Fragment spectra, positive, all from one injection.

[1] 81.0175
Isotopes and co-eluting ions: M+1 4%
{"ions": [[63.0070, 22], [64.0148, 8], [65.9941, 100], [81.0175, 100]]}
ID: Not annotated. RT 1.2 min. Collision energy 57.

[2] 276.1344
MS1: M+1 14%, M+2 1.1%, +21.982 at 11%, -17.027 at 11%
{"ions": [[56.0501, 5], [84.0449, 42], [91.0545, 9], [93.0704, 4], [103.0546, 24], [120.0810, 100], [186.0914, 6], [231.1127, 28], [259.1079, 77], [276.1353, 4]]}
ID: The ion is C14H18N3O3+. RT 1.3 min. Collision energy 57.
Possible structures for C14H17N3O3 [M+H]+ (probability): 0.30 Cyclo(S-Phe-S-Gln), NC(=O)CCC1NC(=O)C(Cc2ccccc2)NC1=O; 0.70 other
Assigned peaks: 56.0501 = C3H6N+; 84.0449 = C4H6NO+; 91.0545 = C7H7+; 93.0704 = C7H9+; 103.0546 = C8H7+; 120.0810 = C8H10N+; 186.0914 = C12H12NO+ (C2H6N2O2 lost); 231.1127 = C13H15N2O2+ (CH3NO lost); 259.1079 = C14H15N2O3+ (NH3 lost); 276.1353 = precursor

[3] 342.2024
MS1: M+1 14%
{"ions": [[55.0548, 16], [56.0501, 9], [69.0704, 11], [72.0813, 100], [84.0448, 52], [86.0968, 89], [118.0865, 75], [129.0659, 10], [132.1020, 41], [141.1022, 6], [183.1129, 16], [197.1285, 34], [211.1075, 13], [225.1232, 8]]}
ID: The ion is C16H28N3O5+. RT 1.3 min. Collision energy 57.
Possible structures (probability): 0.11 Glu-Ile-Val, CCC(C)C(NC(=O)C(N)CCC(=O)O)C(=O)NC(C(=O)O)C(C)C as [M+H-H2O]+; 0.09 CCC(C)C(NC(=O)C1CCC(=O)N1)C(=O)NC(C(=O)O)C(C)C as [M+H]+ (in silico); 0.80 other
Assigned peaks: 55.0548 = C4H7+; 56.0501 = C3H6N+; 69.0704 = C5H9+; 72.0813 = C4H10N+; 84.0448 = C4H6NO+; 86.0968 = C5H12N+; 118.0865 = C5H12NO2+; 129.0659 = C5H9N2O2+; 132.1020 = C6H14NO2+; 141.1022 = C7H13N2O+; 183.1129 = C9H15N2O2+; 197.1285 = C10H17N2O2+; 211.1075 = C10H15N2O3+; 225.1232 = C11H17N2O3+

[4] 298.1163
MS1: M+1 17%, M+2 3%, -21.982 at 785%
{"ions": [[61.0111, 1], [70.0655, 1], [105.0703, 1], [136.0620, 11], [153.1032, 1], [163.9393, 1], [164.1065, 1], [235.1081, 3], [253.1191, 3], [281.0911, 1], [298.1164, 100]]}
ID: The ion is C14H17N3NaO3+. Class: Carboxylic acids and derivatives. Another ion of the same compound would help confirm this. RT 1.2 min. Collision energy 57.
Assigned peaks: 70.0655 = C4H8N+; 105.0703 = C8H9+; 153.1032 = C8H13N2O+; 164.1065 = C10H14NO+; 235.1081 = C12H15N2O3+ (C2H2NNa lost); 253.1191 = C13H16N3NaO+•; 281.0911 = C14H14N2NaO3+ (NH3 lost); 298.1164 = precursor

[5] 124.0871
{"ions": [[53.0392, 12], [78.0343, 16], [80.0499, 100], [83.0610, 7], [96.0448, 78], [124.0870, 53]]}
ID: Ion C6H10N3+, likely [M+H]+ of C6H9N3; structure open. RT 1.0 min. Collision energy 57.
Possible structures for C6H9N3 [M+H]+ (probability): 0.12 benzene-1,3,5-triamine, Nc1cc(N)cc(N)c1; 0.05 2,5-dimethylpyrimidin-4-amine, Cc1ncc(C)c(N)n1; 0.04 2-amino-4,6-dimethylpyrimidine, Cc1cc(C)nc(N)n1; 0.79 other
Assigned peaks: 53.0392 = C4H5+ (C2H5N3 lost); 78.0343 = C5H4N+ (CH6N2 lost); 80.0499 = C5H6N+ (CH4N2 lost); 83.0610 = C4H7N2+ (C2H3N lost); 124.0870 = precursor

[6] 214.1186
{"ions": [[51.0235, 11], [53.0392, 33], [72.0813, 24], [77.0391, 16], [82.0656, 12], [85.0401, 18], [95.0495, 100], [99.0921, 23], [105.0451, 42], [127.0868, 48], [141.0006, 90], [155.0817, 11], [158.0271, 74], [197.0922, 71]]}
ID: Ion C9H16N3O3+, likely [M+H]+ of C9H15N3O3; structure open. Class: Carboxylic acids and derivatives. RT 1.1 min. Collision energy 57.
Possible structures for C9H15N3O3 [M+H]+ (probability): 0.14 2-[(2S,5S)-3,6-dioxo-5-propan-2-ylpiperazin-2-yl]acetamide, CC(C)C1NC(=O)C(CC(N)=O)NC1=O (in silico); 0.03 N-[1-(2,5-dioxoimidazolidin-4-yl)-2-methylpropyl]acetamide, CC(=O)NC(C(C)C)C1NC(=O)NC1=O; 0.83 other
Assigned peaks: 51.0235 = C4H3+; 53.0392 = C4H5+; 72.0813 = C4H10N+; 77.0391 = C6H5+; 82.0656 = C5H8N+; 85.0401 = C3H5N2O+; 95.0495 = C6H7O+; 99.0921 = C5H11N2+; 105.0451 = C6H5N2+; 127.0868 = C6H11N2O+ (C3H5NO2 lost); 155.0817 = C7H11N2O2+ (C2H5NO lost); 197.0922 = C9H13N2O3+ (NH3 lost)

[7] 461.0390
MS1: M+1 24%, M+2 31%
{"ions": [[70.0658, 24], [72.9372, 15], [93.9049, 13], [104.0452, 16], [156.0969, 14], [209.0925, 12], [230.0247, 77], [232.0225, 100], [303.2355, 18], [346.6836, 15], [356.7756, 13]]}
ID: Unknown. RT 1.0 min. Collision energy 57.

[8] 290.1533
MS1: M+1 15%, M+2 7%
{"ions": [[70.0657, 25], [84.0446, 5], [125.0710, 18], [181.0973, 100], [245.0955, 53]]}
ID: Tentative composition C12H24N3O3S+. RT 1.2 min. Collision energy 57.
Assigned peaks: 70.0657 = C4H8N+; 84.0446 = C4H6NO+; 125.0710 = C6H9N2O+; 181.0973 = C9H13N2O2+; 245.0955 = C10H17N2O3S+ (C2H7N lost)

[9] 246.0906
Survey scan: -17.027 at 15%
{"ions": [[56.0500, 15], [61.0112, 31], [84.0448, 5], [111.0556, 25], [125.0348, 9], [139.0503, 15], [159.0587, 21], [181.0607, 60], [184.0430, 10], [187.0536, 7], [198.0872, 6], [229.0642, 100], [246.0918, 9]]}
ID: Ion C9H16N3O3S+, likely [M+H]+ of C9H15N3O3S; structure open. RT 1.0 min. Collision energy 57.
Possible structures for C9H15N3O3S [M+H]+ (probability): 0.17 CSCCC1NC(=O)C(CC(N)=O)NC1=O (in silico); 0.83 other
Assigned peaks: 56.0500 = C3H6N+; 61.0112 = C2H5S+; 84.0448 = C4H6NO+; 111.0556 = C5H7N2O+; 125.0348 = C5H5N2O2+; 139.0503 = C6H7N2O2+; 159.0587 = C6H11N2OS+ (C3H5NO2 lost); 181.0607 = C8H9N2O3+ (CH7NS lost); 184.0430 = C8H10NO2S+ (CH6N2O lost); 187.0536 = C7H11N2O2S+ (C2H5NO lost); 198.0872 = C8H12N3O3+ (CH4S lost); 229.0642 = C9H13N2O3S+ (NH3 lost); 246.0918 = precursor

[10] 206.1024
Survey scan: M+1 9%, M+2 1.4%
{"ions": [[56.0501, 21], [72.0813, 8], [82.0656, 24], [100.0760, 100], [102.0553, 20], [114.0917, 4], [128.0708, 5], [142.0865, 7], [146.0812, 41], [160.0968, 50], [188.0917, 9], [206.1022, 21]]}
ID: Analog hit: a known compound | CC(=O)OC(C)C(NC(C)C(O)O)C(=O)O | [M+H]+ | delta -30.0106 | -CH2O. Ion C8H16NO5+, neutral C8H15NO5. The link is tentative. RT 1.3 min. Collision energy 57.
Assigned peaks: 56.0501 = C3H6N+; 82.0656 = C5H8N+; 100.0760 = C5H10NO+; 102.0553 = C4H8NO2+; 128.0708 = C6H10NO2+ (C2H6O3 lost); 142.0865 = C7H12NO2+ (CH2O2 + H2O lost); 146.0812 = C6H12NO3+ (C2H4O2 lost); 160.0968 = C7H14NO3+ (CH2O2 lost); 188.0917 = C8H14NO4+ (H2O lost); 206.1022 = precursor

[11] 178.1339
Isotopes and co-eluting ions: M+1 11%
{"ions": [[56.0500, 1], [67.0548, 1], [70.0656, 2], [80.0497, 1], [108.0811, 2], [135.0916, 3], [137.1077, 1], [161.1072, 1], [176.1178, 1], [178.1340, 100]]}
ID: The ion is C10H16N3+. RT 1.2 min. Collision energy 57.
Assigned peaks: 56.0500 = C3H6N+; 67.0548 = C5H7+; 70.0656 = C4H8N+; 80.0497 = C5H6N+ (C5H10N2 lost); 108.0811 = C7H10N+ (C3H6N2 lost); 135.0916 = C8H11N2+ (C2H5N lost); 137.1077 = C8H13N2+ (C2H3N lost); 161.1072 = C10H13N2+ (NH3 lost); 178.1340 = precursor

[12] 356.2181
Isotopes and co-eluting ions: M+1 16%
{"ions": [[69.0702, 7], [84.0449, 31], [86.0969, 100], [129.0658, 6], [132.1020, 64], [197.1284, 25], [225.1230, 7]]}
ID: The ion is C17H30N3O5+. RT 1.0 min. Collision energy 57.
Assigned peaks: 69.0702 = C5H9+; 84.0449 = C4H6NO+; 86.0969 = C5H12N+; 129.0658 = C5H9N2O2+; 132.1020 = C6H14NO2+; 197.1284 = C10H17N2O2+; 225.1230 = C11H17N2O3+

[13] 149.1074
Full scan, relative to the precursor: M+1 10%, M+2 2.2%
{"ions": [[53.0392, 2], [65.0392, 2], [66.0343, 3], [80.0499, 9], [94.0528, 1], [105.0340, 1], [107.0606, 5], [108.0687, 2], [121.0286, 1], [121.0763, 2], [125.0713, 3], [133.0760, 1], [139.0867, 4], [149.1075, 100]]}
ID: The ion is C9H13N2+. RT 1.2 min. Collision energy 57.
Assigned peaks: 53.0392 = C4H5+ (C5H8N2 lost); 65.0392 = C5H5+ (C4H8N2 lost); 66.0343 = C4H4N+ (C5H9N lost); 80.0499 = C5H6N+ (C4H7N lost); 94.0528 = C5H6N2+•; 107.0606 = C6H7N2+ (C3H6 lost); 108.0687 = C6H8N2+•; 121.0763 = C7H9N2+ (C2H4 lost); 133.0760 = C8H9N2+ (CH4 lost); 149.1075 = precursor

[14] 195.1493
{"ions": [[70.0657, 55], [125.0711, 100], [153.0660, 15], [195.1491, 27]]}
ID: The ion is C11H19N2O+. RT 1.1 min. Collision energy 57.
Assigned peaks: 70.0657 = C4H8N+; 125.0711 = C6H9N2O+ (C5H10 lost); 195.1491 = precursor

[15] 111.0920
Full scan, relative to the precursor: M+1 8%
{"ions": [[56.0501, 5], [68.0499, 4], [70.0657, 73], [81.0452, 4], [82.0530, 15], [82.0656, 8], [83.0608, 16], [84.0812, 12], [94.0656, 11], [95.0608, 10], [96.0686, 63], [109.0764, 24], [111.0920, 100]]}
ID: The ion is C6H11N2+. RT 1.2 min. Collision energy 57.
Assigned peaks: 56.0501 = C3H6N+ (C3H5N lost); 68.0499 = C4H6N+ (C2H5N lost); 70.0657 = C4H8N+ (C2H3N lost); 81.0452 = C4H5N2+ (C2H6 lost); 82.0656 = C5H8N+ (CH3N lost); 83.0608 = C4H7N2+ (C2H4 lost); 84.0812 = C5H10N+ (HCN lost); 94.0656 = C6H8N+ (NH3 lost); 95.0608 = C5H7N2+ (CH4 lost); 111.0920 = precursor

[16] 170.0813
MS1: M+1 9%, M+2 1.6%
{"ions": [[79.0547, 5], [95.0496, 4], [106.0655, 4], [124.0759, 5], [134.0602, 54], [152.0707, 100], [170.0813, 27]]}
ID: Putatively pyridoxine (C8H11NO3, [M+H]+): Cc1ncc(CO)c(CO)c1O. RT 1.1 min. Collision energy 57.
Assigned peaks: 79.0547 = C6H7+ (C2H5NO3 lost); 95.0496 = C6H7O+ (C2H5NO2 lost); 106.0655 = C7H8N+ (CH2O2 + H2O lost); 124.0759 = C7H10NO+ (CH2O2 lost); 134.0602 = C8H8NO+ (2 H2O lost); 152.0707 = C8H10NO2+ (H2O lost); 170.0813 = precursor

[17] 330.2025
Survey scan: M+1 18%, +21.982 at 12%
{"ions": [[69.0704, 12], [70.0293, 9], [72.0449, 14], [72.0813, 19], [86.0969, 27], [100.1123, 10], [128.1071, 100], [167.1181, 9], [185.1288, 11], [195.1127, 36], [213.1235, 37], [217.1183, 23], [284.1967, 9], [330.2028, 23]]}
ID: Ion C15H28N3O5+, likely [M+H]+ of C15H27N3O5; structure open. RT 1.1 min. Collision energy 57.
Assigned peaks: 69.0704 = C5H9+; 70.0293 = C3H4NO+; 72.0449 = C3H6NO+; 72.0813 = C4H10N+; 86.0969 = C5H12N+; 100.1123 = C6H14N+; 128.1071 = C7H14NO+; 167.1181 = C9H15N2O+; 185.1288 = C9H17N2O2+; 195.1127 = C10H15N2O2+; 213.1235 = C10H17N2O3+; 217.1183 = C9H17N2O4+; 284.1967 = C14H26N3O3+ (CH2O2 lost); 330.2028 = precursor

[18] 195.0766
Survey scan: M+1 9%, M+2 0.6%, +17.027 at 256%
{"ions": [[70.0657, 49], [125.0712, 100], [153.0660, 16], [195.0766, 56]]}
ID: The ion is C9H11N2O3+. RT 1.2 min. Collision energy 57.
Assigned peaks: 70.0657 = C4H8N+; 125.0712 = C6H9N2O+ (C3H2O2 lost); 153.0660 = C7H9N2O2+ (C2H2O lost); 195.0766 = precursor

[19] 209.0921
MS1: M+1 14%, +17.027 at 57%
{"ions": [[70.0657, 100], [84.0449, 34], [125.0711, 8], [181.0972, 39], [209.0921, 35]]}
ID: The ion is C10H13N2O3+. RT 1.1 min. Collision energy 57.
Assigned peaks: 70.0657 = C4H8N+; 84.0449 = C4H6NO+; 125.0711 = C6H9N2O+ (C4H4O2 lost); 181.0972 = C9H13N2O2+ (CO lost); 209.0921 = precursor

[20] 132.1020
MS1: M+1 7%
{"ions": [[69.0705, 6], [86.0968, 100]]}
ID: The ion is C6H14NO2+. Class: Carboxylic acids and derivatives. Possibly formed in the source. RT 1.0 min. Collision energy 57.
Assigned peaks: 69.0705 = C5H9+ (CH5NO2 lost); 86.0968 = C5H12N+ (CH2O2 lost)

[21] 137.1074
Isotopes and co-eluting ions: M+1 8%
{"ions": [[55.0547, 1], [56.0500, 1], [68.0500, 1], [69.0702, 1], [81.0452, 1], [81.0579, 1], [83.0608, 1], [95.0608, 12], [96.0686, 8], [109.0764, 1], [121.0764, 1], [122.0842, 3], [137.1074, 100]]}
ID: The ion is C8H13N2+. RT 1.2 min. Collision energy 57.
Assigned peaks: 55.0547 = C4H7+ (C4H6N2 lost); 56.0500 = C3H6N+ (C5H7N lost); 68.0500 = C4H6N+ (C4H7N lost); 69.0702 = C5H9+ (C3H4N2 lost); 81.0452 = C4H5N2+ (C4H8 lost); 83.0608 = C4H7N2+ (C4H6 lost); 95.0608 = C5H7N2+ (C3H6 lost); 109.0764 = C6H9N2+ (C2H4 lost); 121.0764 = C7H9N2+ (CH4 lost); 122.0842 = C7H10N2+•; 137.1074 = precursor

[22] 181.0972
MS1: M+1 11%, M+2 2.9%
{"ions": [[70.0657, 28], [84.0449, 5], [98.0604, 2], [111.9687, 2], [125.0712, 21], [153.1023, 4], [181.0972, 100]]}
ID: The ion is C9H13N2O2+. Possibly formed in the source. RT 1.2 min. Collision energy 57.
Assigned peaks: 70.0657 = C4H8N+; 84.0449 = C4H6NO+ (C5H7NO lost); 98.0604 = C5H8NO+ (C4H5NO lost); 125.0712 = C6H9N2O+ (C3H4O lost); 153.1023 = C8H13N2O+ (CO lost); 181.0972 = precursor

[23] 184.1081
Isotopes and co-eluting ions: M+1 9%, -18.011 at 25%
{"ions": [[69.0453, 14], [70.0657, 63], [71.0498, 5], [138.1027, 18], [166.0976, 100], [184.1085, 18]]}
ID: The ion is C8H14N3O2+. RT 1.2 min. Collision energy 57.
Assigned peaks: 69.0453 = C3H5N2+; 70.0657 = C4H8N+; 71.0498 = C4H7O+; 138.1027 = C7H12N3+ (CH2O2 lost); 166.0976 = C8H12N3O+ (H2O lost); 184.1085 = precursor

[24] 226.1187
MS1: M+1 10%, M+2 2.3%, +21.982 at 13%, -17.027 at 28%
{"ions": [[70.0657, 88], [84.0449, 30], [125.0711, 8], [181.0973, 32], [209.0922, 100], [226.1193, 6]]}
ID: Ion C10H16N3O3+, likely [M+H]+ of C10H15N3O3; structure open. Class: Carboxylic acids and derivatives. RT 1.2 min. Collision energy 57.
Possible structures for C10H15N3O3 [M+H]+ (probability): 0.20 NC(=O)CCC1NC(=O)C2CCCN2C1=O (in silico); 0.04 NC(=O)C1CCC(=O)N2CCCC2C(=O)N1; 0.03 NC(=O)C1CCCN1C(=O)C1CCC(=O)N1; 0.73 other
Assigned peaks: 70.0657 = C4H8N+; 84.0449 = C4H6NO+; 125.0711 = C6H9N2O+; 181.0973 = C9H13N2O2+ (CH3NO lost); 209.0922 = C10H13N2O3+ (NH3 lost); 226.1193 = precursor

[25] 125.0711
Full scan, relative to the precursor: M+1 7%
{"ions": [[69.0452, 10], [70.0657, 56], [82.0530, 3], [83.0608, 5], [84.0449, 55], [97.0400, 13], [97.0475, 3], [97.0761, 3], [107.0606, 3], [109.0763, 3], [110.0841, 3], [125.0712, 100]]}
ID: The ion is C6H9N2O+. RT 1.2 min. Collision energy 57.
Assigned peaks: 69.0452 = C3H5N2+ (C3H4O lost); 70.0657 = C4H8N+ (C2HNO lost); 83.0608 = C4H7N2+ (C2H2O lost); 84.0449 = C4H6NO+ (C2H3N lost); 97.0400 = C4H5N2O+ (C2H4 lost); 97.0761 = C5H9N2+ (CO lost); 107.0606 = C6H7N2+ (H2O lost); 125.0712 = precursor

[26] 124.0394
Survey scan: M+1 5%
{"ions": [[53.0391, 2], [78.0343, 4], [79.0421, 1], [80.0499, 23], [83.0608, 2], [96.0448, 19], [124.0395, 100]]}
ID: nicotinic acid, C6H5NO2, [M+H]+, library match (level 2). SMILES O=C(O)c1cccnc1 Alternative with the same formula: Isonicotinic acid (O=C(O)c1ccncc1). RT 1.1 min. Collision energy 57.
Assigned peaks: 53.0391 = C4H5+ (C2HNO2 lost); 78.0343 = C5H4N+ (CH2O2 lost); 80.0499 = C5H6N+ (CO2 lost); 96.0448 = C5H6NO+ (CO lost); 124.0395 = precursor

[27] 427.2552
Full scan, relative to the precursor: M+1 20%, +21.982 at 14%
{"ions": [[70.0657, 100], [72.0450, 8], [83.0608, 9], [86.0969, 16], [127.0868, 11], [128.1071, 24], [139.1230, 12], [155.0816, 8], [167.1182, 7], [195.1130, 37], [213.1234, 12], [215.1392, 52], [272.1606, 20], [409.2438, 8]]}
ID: Ion C20H35N4O6+, likely [M+H]+ of C20H34N4O6; structure open. Class: Polypeptides. RT 1.1 min. Collision energy 57.
Possible structures for C20H34N4O6 [M+H]+ (probability): 0.12 CC(=O)NC(CC(C)C)C(=O)NCC(=O)N1CCCC1C(=O)NC(C(=O)O)C(C)C (in silico); 0.88 other
Assigned peaks: 70.0657 = C4H8N+; 72.0450 = C3H6NO+; 83.0608 = C4H7N2+; 86.0969 = C5H12N+; 127.0868 = C6H11N2O+; 128.1071 = C7H14NO+; 139.1230 = C8H15N2+; 155.0816 = C7H11N2O2+; 167.1182 = C9H15N2O+; 195.1130 = C10H15N2O2+; 213.1234 = C10H17N2O3+; 215.1392 = C10H19N2O3+; 272.1606 = C12H22N3O4+

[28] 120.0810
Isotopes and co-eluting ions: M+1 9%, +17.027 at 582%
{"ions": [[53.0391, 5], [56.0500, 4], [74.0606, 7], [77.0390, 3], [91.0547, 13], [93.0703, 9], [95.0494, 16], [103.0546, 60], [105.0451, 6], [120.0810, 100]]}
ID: The ion is C8H10N+. Possibly formed in the source. RT 1.3 min. Collision energy 57.
Assigned peaks: 53.0391 = C4H5+ (C4H5N lost); 56.0500 = C3H6N+ (C5H4 lost); 77.0390 = C6H5+ (C2H5N lost); 91.0547 = C7H7+ (CH3N lost); 93.0703 = C7H9+ (HCN lost); 103.0546 = C8H7+ (NH3 lost); 120.0810 = precursor

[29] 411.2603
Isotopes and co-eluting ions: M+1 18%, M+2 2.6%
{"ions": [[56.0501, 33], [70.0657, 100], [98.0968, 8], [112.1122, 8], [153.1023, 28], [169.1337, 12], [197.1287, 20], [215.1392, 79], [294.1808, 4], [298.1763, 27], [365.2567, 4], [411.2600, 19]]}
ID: Ion C20H35N4O5+, likely [M+H]+ of C20H34N4O5; structure open. RT 1.0 min. Collision energy 57.
Assigned peaks: 56.0501 = C3H6N+; 70.0657 = C4H8N+; 98.0968 = C6H12N+; 112.1122 = C7H14N+; 153.1023 = C8H13N2O+; 169.1337 = C9H17N2O+; 197.1287 = C10H17N2O2+; 215.1392 = C10H19N2O3+; 298.1763 = C14H24N3O4+; 365.2567 = C19H33N4O3+ (CH2O2 lost); 411.2600 = precursor

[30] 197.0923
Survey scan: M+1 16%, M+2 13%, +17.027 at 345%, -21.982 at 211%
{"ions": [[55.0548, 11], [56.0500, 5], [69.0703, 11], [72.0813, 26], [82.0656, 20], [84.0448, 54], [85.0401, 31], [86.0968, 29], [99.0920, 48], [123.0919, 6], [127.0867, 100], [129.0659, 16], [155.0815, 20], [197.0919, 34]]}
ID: The ion is C9H13N2O3+. RT 1.0 min. Collision energy 57.
Assigned peaks: 55.0548 = C4H7+; 56.0500 = C3H6N+; 69.0703 = C5H9+; 72.0813 = C4H10N+; 82.0656 = C5H8N+; 84.0448 = C4H6NO+; 85.0401 = C3H5N2O+; 99.0920 = C5H11N2+ (C4H2O3 lost); 123.0919 = C7H11N2+ (C2H2O3 lost); 127.0867 = C6H11N2O+ (C3H2O2 lost); 129.0659 = C5H9N2O2+ (C4H4O lost); 155.0815 = C7H11N2O2+ (C2H2O lost); 197.0919 = precursor

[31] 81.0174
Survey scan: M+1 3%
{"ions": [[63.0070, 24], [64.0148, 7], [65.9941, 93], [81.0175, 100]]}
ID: Unknown. RT 1.1 min. Collision energy 57.

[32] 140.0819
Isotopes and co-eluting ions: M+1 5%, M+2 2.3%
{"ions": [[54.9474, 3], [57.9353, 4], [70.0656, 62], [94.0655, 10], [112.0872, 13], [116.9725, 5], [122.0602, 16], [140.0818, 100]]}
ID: Ion C6H10N3O+, likely [M+H]+ of C6H9N3O; structure open. RT 1.1 min. Collision energy 57.
Possible structures for C6H9N3O [M+H]+ (probability): 0.25 2-amino-5-ethylidene-1-methylimidazol-4-one, CC=C1C(=O)NC(=N)N1C; 0.75 other
Assigned peaks: 70.0656 = C4H8N+ (C2H2N2O lost); 112.0872 = C5H10N3+ (CO lost); 140.0818 = precursor

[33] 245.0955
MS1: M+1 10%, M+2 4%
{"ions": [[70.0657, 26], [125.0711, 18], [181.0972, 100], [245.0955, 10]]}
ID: The ion is C10H17N2O3S+. RT 1.2 min. Collision energy 57.
Assigned peaks: 70.0657 = C4H8N+; 125.0711 = C6H9N2O+; 181.0972 = C9H13N2O2+ (CH4OS lost); 245.0955 = precursor

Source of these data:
Acquired on: Thermo Q Exactive HF hybrid Orbitrap
Dose: 20 µM
Medium: Brain Heart Infusion
Run type: medium control
Treatment: Clonidinehydrochloride
Material: bacterial growth medium
This injection: sample source: bacterial growth media
Data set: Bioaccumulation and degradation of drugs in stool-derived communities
